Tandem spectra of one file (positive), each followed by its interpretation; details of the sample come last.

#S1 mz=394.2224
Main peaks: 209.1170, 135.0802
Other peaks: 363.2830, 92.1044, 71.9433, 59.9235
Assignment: C21H28O6, seen as [M+NH4]+; assigned to Bisphenol A bis(2,3-dihydroxypropyl) ether, CC(C)(c1ccc(OCC(O)CO)cc1)c1ccc(OCC(O)CO)cc1. tR 37 s. CE 30.
Fragment ions: 135.0802 C9H11O+; 209.1170 C12H17O3+ (piece *C(C)(C)c1ccc(OCC(O)CO)cc1)
Structure candidates for C21H28O6 [M+NH4]+, most likely first: Bisphenol A bis(2,3-dihydroxypropyl) ether, CC(C)(c1ccc(OCC(O)CO)cc1)c1ccc(OCC(O)CO)cc1 92%; none of these 8%

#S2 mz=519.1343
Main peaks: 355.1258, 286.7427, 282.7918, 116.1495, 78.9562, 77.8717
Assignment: Unassigned. tR 27 s. CE 30.

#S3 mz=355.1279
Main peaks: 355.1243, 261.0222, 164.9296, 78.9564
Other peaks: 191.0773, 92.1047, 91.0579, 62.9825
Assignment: Unassigned. tR 26 s. CE 30.

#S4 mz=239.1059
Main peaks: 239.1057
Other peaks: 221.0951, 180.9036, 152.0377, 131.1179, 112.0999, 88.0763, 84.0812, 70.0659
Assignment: Tentative: 4-(2-Hydroxyethyl)-1-piperazineethanesulfonic acid (C8H18N2O4S, [M+H]+), [NH+]1(CCO)CCN(CCS(=O)(=O)[O-])CC1, or a close isomer. tR 41 s. CE 30.
Fragment ions: 70.0659 C4H8N+; 84.0812 C5H10N+; 88.0763 C4H10NO+; 131.1179 C6H15N2O+; 152.0377 C4H10NO3S+; 239.1057 precursor

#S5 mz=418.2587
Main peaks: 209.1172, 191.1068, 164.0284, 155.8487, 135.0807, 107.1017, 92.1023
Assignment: Likely formula C24H32O5 ([M+NH4]+, ion C24H36NO5+). tR 54 s. CE 30.
Fragment ions: 135.0807 C9H11O+; 191.1068 C12H15O2+; 209.1172 C12H17O3+
Structure candidates for C24H32O5 [M+NH4]+, most likely first: CCCOCC(O)COc1ccc(C(C)(C)c2ccc(OCC3CO3)cc2)cc1 27%; CC(C)OCC(O)COc1ccc(C(C)(C)c2ccc(OCC3CO3)cc2)cc1 (in silico) 16%; none of these 57%

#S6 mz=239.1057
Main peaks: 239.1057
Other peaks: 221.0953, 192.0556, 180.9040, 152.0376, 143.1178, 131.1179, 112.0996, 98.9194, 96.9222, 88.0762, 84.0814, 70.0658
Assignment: [M+H]+ of C8H18N2O4S. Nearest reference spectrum 4-(2-Hydroxyethyl)-1-piperazineethanesulfonic acid, O=S(=O)([O-])CCN1CC[NH+](CCO)CC1; the fit is partial, so an isomer is as likely. tR 23 s. CE 30.
Fragment ions: 70.0658 C4H8N+; 84.0814 C5H10N+; 88.0762 C4H10NO+; 131.1179 C6H15N2O+; 143.1178 C7H15N2O+; 152.0376 C4H10NO3S+; 221.0953 C8H17N2O3S+; 239.1057 precursor

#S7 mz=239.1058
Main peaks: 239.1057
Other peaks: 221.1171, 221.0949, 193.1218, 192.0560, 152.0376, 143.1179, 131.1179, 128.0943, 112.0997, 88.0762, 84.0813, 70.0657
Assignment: 4-(2-Hydroxyethyl)-1-piperazineethanesulfonic acid, C8H18N2O4S, [M+H]+, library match (level 2). SMILES O=S(=O)([O-])CCN1CC[NH+](CCO)CC1. tR 32 s. CE 30.
Fragment ions: 70.0657 C4H8N+; 84.0813 C5H10N+; 88.0762 C4H10NO+; 131.1179 C6H15N2O+; 143.1179 C7H15N2O+; 152.0376 C4H10NO3S+; 239.1057 precursor

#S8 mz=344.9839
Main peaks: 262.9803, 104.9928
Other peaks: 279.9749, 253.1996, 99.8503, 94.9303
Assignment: Unknown. tR 47 s. CE 30.

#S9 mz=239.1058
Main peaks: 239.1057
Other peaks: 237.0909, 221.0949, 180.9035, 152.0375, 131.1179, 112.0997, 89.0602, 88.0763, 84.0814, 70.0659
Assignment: Level 3: C8H18N2O4S | [M+H]+ | 4-(2-Hydroxyethyl)-1-piperazineethanesulfonic acid or isomer | O=S(=O)([O-])CCN1CC[NH+](CCO)CC1. tR 50 s. CE 30.
Fragment ions: 70.0659 C4H8N+; 84.0814 C5H10N+; 88.0763 C4H10NO+; 131.1179 C6H15N2O+; 152.0375 C4H10NO3S+; 239.1057 precursor

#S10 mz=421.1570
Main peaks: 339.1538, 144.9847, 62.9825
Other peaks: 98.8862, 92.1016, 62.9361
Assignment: No confident match or formula. tR 26 s. CE 30.

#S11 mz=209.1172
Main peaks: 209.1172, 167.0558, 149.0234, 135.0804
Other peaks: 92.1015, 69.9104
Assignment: The ion is C12H17O3+. May be an in-source fragment. tR 33 s. CE 30.
Fragment ions: 135.0804 C9H11O+; 209.1172 precursor

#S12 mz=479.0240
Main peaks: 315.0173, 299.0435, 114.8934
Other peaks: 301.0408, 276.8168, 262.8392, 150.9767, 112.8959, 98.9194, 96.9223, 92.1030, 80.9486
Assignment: No annotation. tR 18 s. CE 30.

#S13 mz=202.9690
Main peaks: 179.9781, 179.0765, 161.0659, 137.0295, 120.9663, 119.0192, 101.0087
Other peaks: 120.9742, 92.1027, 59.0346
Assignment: Unassigned. tR 47 s. CE 30.

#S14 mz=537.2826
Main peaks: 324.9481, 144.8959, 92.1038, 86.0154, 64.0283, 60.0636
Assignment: Unassigned. tR 58 s. CE 30.

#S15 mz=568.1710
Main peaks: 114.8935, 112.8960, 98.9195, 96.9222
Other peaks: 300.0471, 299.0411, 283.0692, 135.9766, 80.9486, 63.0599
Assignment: Unassigned. tR 16 s. CE 30.

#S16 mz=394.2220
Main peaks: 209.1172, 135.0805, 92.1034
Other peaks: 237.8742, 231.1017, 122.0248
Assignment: C21H28O6, seen as [M+NH4]+; assigned to Bisphenol A bis(2,3-dihydroxypropyl) ether, CC(C)(c1ccc(OCC(O)CO)cc1)c1ccc(OCC(O)CO)cc1. tR 46 s. CE 30.
Fragment ions: 135.0805 C9H11O+; 209.1172 C12H17O3+ (piece *C(C)(C)c1ccc(OCC(O)CO)cc1); 231.1017 C14H15O3+
Structure candidates for C21H28O6 [M+NH4]+, most likely first: Bisphenol A bis(2,3-dihydroxypropyl) ether, CC(C)(c1ccc(OCC(O)CO)cc1)c1ccc(OCC(O)CO)cc1 92%; none of these 8%

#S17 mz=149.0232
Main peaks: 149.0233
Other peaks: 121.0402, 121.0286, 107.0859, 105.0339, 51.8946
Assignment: The ion is C8H5O3+. tR 23 s. CE 30.
Fragment ions: 105.0339 C7H5O+; 121.0286 C7H5O2+; 149.0233 precursor

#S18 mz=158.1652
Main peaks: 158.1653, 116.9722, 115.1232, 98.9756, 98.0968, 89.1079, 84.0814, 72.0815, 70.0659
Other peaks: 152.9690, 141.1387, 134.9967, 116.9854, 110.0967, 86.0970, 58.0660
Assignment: Likely formula C8H19N3 ([M+H]+, ion C8H20N3+). tR 53 s. CE 30.
Fragment ions: 58.0660 C3H8N+; 70.0659 C4H8N+; 72.0815 C4H10N+; 84.0814 C5H10N+; 86.0970 C5H12N+; 89.1079 C4H13N2+; 98.0968 C6H12N+; 115.1232 C6H15N2+; 141.1387 C8H17N2+; 158.1653 precursor
Structure candidates for C8H19N3 [M+H]+, most likely first: NCC=CCNCCCCN (in silico) 15%; CNCCCNCC=CCN (in silico) 3%; none of these 82%

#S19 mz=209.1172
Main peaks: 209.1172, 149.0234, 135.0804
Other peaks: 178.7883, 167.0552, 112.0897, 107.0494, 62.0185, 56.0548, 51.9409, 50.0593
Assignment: The ion is C12H17O3+. tR 42 s. CE 30.
Fragment ions: 107.0494 C7H7O+; 135.0804 C9H11O+; 209.1172 precursor

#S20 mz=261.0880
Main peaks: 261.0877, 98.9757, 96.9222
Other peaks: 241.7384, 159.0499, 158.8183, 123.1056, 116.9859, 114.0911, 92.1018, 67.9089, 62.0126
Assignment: C8H18N2O4S, seen as [M+Na]+; assigned to 4-(2-Hydroxyethyl)-1-piperazineethanesulfonic acid, O=S(=O)(O)CCN1CCN(CCO)CC1. Another ion of the same compound would help confirm this. tR 53 s. CE 30.
Fragment ions: 98.9757 H3O4S+; 114.0911 C6H12NO+; 261.0877 precursor

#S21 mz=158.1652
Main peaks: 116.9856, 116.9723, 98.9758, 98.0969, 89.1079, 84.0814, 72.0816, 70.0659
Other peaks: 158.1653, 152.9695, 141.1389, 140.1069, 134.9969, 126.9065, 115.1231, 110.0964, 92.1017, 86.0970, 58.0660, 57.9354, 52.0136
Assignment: Likely formula C8H19N3 ([M+H]+, ion C8H20N3+). tR 43 s. CE 30.
Fragment ions: 58.0660 C3H8N+; 70.0659 C4H8N+; 72.0816 C4H10N+; 84.0814 C5H10N+; 86.0970 C5H12N+; 89.1079 C4H13N2+; 98.0969 C6H12N+; 115.1231 C6H15N2+; 141.1389 C8H17N2+; 158.1653 precursor
Structure candidates for C8H19N3 [M+H]+, most likely first: N'-[3-(aziridin-1-yl)propyl]propane-1,3-diamine, NCCCNCCCN1CC1 20%; NCC=CCNCCCCN (in silico) 12%; none of these 68%

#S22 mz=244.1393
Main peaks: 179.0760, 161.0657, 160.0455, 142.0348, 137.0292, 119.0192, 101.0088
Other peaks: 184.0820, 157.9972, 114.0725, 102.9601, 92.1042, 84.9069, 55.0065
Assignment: No annotation. tR 40 s. CE 30.

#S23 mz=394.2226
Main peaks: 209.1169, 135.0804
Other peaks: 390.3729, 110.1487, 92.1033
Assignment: C21H28O6, seen as [M+NH4]+; assigned to Bisphenol A bis(2,3-dihydroxypropyl) ether, CC(C)(c1ccc(OCC(O)CO)cc1)c1ccc(OCC(O)CO)cc1. tR 56 s. CE 30.
Fragment ions: 135.0804 C9H11O+; 209.1169 C12H17O3+ (piece *C(C)(C)c1ccc(OCC(O)CO)cc1)
Structure candidates for C21H28O6 [M+NH4]+, most likely first: Bisphenol A bis(2,3-dihydroxypropyl) ether, CC(C)(c1ccc(OCC(O)CO)cc1)c1ccc(OCC(O)CO)cc1 93%; none of these 7%

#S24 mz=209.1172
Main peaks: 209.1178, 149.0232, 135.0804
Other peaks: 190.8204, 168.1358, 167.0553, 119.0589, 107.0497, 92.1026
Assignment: The ion is C12H17O3+. May be an in-source fragment. tR 51 s. CE 30.
Fragment ions: 107.0497 C7H7O+; 135.0804 C9H11O+; 209.1178 precursor

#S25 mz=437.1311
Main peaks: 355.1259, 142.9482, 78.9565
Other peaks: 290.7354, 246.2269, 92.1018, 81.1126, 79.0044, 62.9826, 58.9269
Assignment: Not annotated. tR 26 s. CE 30.

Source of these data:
Organism: Homo sapiens
Acquired on: Thermo Q Exactive Orbitrap
Sample: extract: MeOH:MeCN:H2O (5:3:2); method: lipidomics, positive mode; material: cultured CD34+-derived reticulocytes
Study: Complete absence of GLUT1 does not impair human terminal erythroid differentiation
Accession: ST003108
